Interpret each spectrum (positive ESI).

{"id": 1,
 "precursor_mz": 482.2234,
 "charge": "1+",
 "ms2": [[67.0550,19.20,"C5H7+"],[70.0659,16.89],[71.0499,4.50,"C4H7O+"],[81.0705,13.70,"C6H9+"],[84.0814,8.40],[95.0497,4.90,"C6H7O+"],[95.0860,11.40,"C7H11+"],[100.0760,9.40],[109.1015,66.99,"C8H13+"],[125.0601,5.10,"C7H9O2+"],[128.0706,9.80],[137.0961,100.00,"C9H13O+"],[155.1064,20.00,"C9H15O2+"],[165.0911,60.30,"C10H13O2+"],[183.1015,15.20,"C10H15O3+"],[201.1120,41.50,"C10H17O4+"],[269.1375,9.30],[279.1230,6.00],[297.1333,40.21],[315.1438,4.50,"C15H23O7+"]]}
Assignment: C20H36NO12+; most likely C20H32O12 as [M+NH4]+. No structure assigned. Collision energy 27.5.

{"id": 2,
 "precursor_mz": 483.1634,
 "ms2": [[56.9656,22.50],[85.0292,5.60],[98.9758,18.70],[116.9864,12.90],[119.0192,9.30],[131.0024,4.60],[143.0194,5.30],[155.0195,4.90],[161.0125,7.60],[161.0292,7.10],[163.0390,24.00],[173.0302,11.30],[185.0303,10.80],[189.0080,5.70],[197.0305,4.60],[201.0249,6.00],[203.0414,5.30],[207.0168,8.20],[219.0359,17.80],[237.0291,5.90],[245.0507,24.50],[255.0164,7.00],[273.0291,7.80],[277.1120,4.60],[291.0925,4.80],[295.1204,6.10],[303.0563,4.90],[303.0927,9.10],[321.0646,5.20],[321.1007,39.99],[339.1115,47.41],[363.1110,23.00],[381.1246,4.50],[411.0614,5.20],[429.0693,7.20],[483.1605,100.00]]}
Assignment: Not annotated. Collision energy 27.5.

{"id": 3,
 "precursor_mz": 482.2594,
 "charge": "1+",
 "ms2": [[55.0552,10.30,"C4H7+"],[57.0343,8.60,"C3H5O+"],[67.0551,16.60,"C5H7+"],[69.0343,9.60,"C4H5O+"],[70.0659,18.10],[71.0499,7.80,"C4H7O+"],[79.0549,13.79,"C6H7+"],[81.0342,52.39,"C5H5O+"],[81.0706,18.99,"C6H9+"],[83.0497,11.80,"C5H7O+"],[83.0862,16.20,"C6H11+"],[84.0813,8.80],[85.0291,25.29,"C4H5O2+"],[91.0548,19.30,"C7H7+"],[93.0705,15.10,"C7H9+"],[95.0498,21.11,"C6H7O+"],[97.0290,9.80,"C5H5O2+"],[100.0762,7.80],[105.0704,15.41,"C8H9+"],[109.1014,9.60,"C8H13+"],[111.0811,10.90,"C7H11O+"],[119.0857,15.10,"C9H11+"],[128.0708,8.30],[133.1014,8.40,"C10H13+"],[137.0599,10.60,"C8H9O2+"],[137.0963,16.39,"C9H13O+"],[147.1170,11.00,"C11H15+"],[153.1276,15.80,"C10H17O+"],[157.1017,10.90,"C12H13+"],[165.0910,9.40,"C10H13O2+"],[175.1119,12.50,"C12H15O+"],[193.1224,46.70,"C12H17O2+"],[211.1329,48.61,"C12H19O3+"],[215.0698,7.60,"C13H11O3+"],[267.1591,18.80],[285.1697,100.00,"C15H25O5+"]]}
Assignment: C21H40NO11+; most likely C21H36O11 as [M+NH4]+. No structure assigned. Collision energy 27.5.

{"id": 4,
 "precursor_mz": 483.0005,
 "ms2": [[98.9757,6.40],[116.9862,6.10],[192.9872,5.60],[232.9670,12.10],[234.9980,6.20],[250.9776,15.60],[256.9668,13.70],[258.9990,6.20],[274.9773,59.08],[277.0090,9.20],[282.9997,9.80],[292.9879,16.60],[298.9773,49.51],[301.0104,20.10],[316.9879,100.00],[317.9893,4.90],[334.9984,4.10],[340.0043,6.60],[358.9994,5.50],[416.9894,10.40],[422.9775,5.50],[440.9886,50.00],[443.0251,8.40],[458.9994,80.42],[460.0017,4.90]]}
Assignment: Unassigned. Collision energy 27.5.

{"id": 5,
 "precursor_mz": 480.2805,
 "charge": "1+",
 "ms2": [[55.0186,5.50,"C3H3O+"],[55.0551,14.29,"C4H7+"],[57.0343,6.10,"C3H5O+"],[57.0706,6.00,"C4H9+"],[61.0291,5.50,"C2H5O2+"],[67.0550,24.30,"C5H7+"],[69.0343,36.89,"C4H5O+"],[69.0707,10.40,"C5H9+"],[70.0659,5.20],[81.0342,19.70,"C5H5O+"],[81.0705,60.60,"C6H9+"],[83.0861,17.00,"C6H11+"],[84.0813,4.70],[85.0290,77.69,"C4H5O2+"],[87.0083,40.89,"C3H3O3+"],[93.0704,5.90,"C7H9+"],[95.0860,65.09,"C7H11+"],[97.0288,23.50,"C5H5O2+"],[97.0652,6.70,"C6H9O+"],[97.1017,22.00,"C7H13+"],[99.0445,8.70,"C5H7O2+"],[105.0186,75.98,"C3H5O4+"],[109.0288,20.10,"C6H5O2+"],[109.1016,81.98,"C8H13+"],[123.1170,100.00,"C9H15+"],[127.0392,58.11,"C6H7O3+"],[137.0592,4.90,"C8H9O2+"],[137.1326,32.01,"C10H17+"],[145.0495,21.59,"C6H9O4+"],[159.0288,7.30,"C6H7O5+"],[179.1795,72.31,"C13H23+"],[191.0340,5.10,"C10H7O4+"],[197.1899,65.58,"C13H25O+"],[231.0499,23.90,"C9H11O7+"],[249.0606,20.10,"C9H13O8+"],[318.0680,8.30]]}
Assignment: C22H42NO10+; most likely C22H38O10 as [M+NH4]+. No structure assigned. Collision energy 27.5.

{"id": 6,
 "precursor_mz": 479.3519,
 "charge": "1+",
 "ms2": [[55.0551,22.40,"C4H7+"],[67.0551,44.70,"C5H7+"],[79.0550,47.19,"C6H7+"],[81.0706,75.88,"C6H9+"],[91.0547,43.99,"C7H7+"],[93.0704,72.61,"C7H9+"],[95.0861,67.19,"C7H11+"],[105.0703,100.00,"C8H9+"],[107.0860,87.99,"C8H11+"],[109.1016,42.70,"C8H13+"],[117.0701,21.20,"C9H9+"],[119.0858,78.22,"C9H11+"],[121.1014,55.32,"C9H13+"],[131.0857,50.10,"C10H11+"],[133.1013,49.71,"C10H13+"],[143.0856,33.11,"C11H11+"],[145.1012,60.69,"C11H13+"],[147.1167,54.88,"C11H15+"],[149.1324,21.70,"C11H17+"],[157.1013,47.09,"C12H13+"],[159.1169,70.80,"C12H15+"],[161.1325,39.40,"C12H17+"],[171.1168,28.49,"C13H15+"],[173.1330,30.00,"C13H17+"],[185.1325,24.19,"C14H17+"],[187.1483,27.81,"C14H19+"],[197.1322,32.30,"C15H17+"],[199.1482,50.98,"C15H19+"],[201.1637,67.68,"C15H21+"],[213.1636,26.90,"C16H21+"],[215.1793,27.20,"C16H23+"],[217.1589,29.30,"C15H21O+"],[401.3206,51.51,"C30H41+"],[419.3309,45.70,"C30H43O+"],[461.3407,29.30,"C32H45O2+"],[479.3540,93.70,"C32H47O3+ (precursor)"]]}
Assignment: Tentative composition C32H47O3+. Collision energy 27.5.

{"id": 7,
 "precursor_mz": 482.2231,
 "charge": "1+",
 "ms2": [[67.0550,17.90,"C5H7+"],[70.0658,8.50],[71.0500,4.80,"C4H7O+"],[81.0705,12.90,"C6H9+"],[84.0812,4.10],[93.0705,6.00,"C7H9+"],[95.0861,10.70,"C7H11+"],[97.0651,5.70,"C6H9O+"],[100.0760,4.40],[107.0859,4.20,"C8H11+"],[109.1015,66.02,"C8H13+"],[125.0596,7.00,"C7H9O2+"],[128.0706,6.80],[135.1170,6.40,"C10H15+"],[137.0961,100.00,"C9H13O+"],[153.1275,4.30,"C10H17O+"],[155.1067,20.90,"C9H15O2+"],[165.0911,69.48,"C10H13O2+"],[171.1382,8.60,"C10H19O2+"],[183.1017,12.81,"C10H15O3+"],[201.1120,51.12,"C10H17O4+"],[269.1383,10.40,"C14H21O5+"],[279.1230,8.70],[285.1694,8.00,"C15H25O5+"],[297.1332,50.20],[315.1448,6.70,"C15H23O7+"],[429.1743,4.20]]}
Assignment: C20H36NO12+; most likely C20H32O12 as [M+NH4]+. No structure assigned. Collision energy 27.5.

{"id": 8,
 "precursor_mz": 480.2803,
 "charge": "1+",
 "ms2": [[55.0551,16.50,"C4H7+"],[57.0343,6.70,"C3H5O+"],[57.0707,8.60,"C4H9+"],[61.0292,5.90,"C2H5O2+"],[67.0550,23.30,"C5H7+"],[69.0343,27.49,"C4H5O+"],[69.0705,11.30,"C5H9+"],[70.0709,15.91],[79.0548,6.00,"C6H7+"],[81.0341,12.60,"C5H5O+"],[81.0706,57.18,"C6H9+"],[83.0862,17.70,"C6H11+"],[85.0290,96.19,"C4H5O2+"],[86.0324,5.20],[87.0083,44.41,"C3H3O3+"],[95.0860,60.01,"C7H11+"],[97.0289,21.50,"C5H5O2+"],[97.1016,18.10,"C7H13+"],[99.0445,10.90,"C5H7O2+"],[105.0186,74.90,"C3H5O4+"],[109.0289,19.90,"C6H5O2+"],[109.1015,84.91,"C8H13+"],[115.1119,5.30,"C7H15O+"],[123.1170,100.00,"C9H15+"],[127.0391,52.78,"C6H7O3+"],[137.1324,36.60,"C10H17+"],[145.0495,26.39,"C6H9O4+"],[159.0284,7.40,"C6H7O5+"],[179.1795,82.91,"C13H23+"],[191.0339,6.80,"C10H7O4+"],[197.1899,69.19,"C13H25O+"],[231.0499,21.70,"C9H11O7+"],[249.0606,13.31,"C9H13O8+"],[273.0396,5.10],[317.0653,38.89],[318.0688,85.69]]}
Assignment: C22H42NO10+; most likely C22H38O10 as [M+NH4]+. No structure assigned. Collision energy 27.5.

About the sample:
Study organism: Liriodendron chinense
MS platform: Q Exactive
Title: Reference metabolome of Liriodendron chinense, several tissues, redundant spectra removed
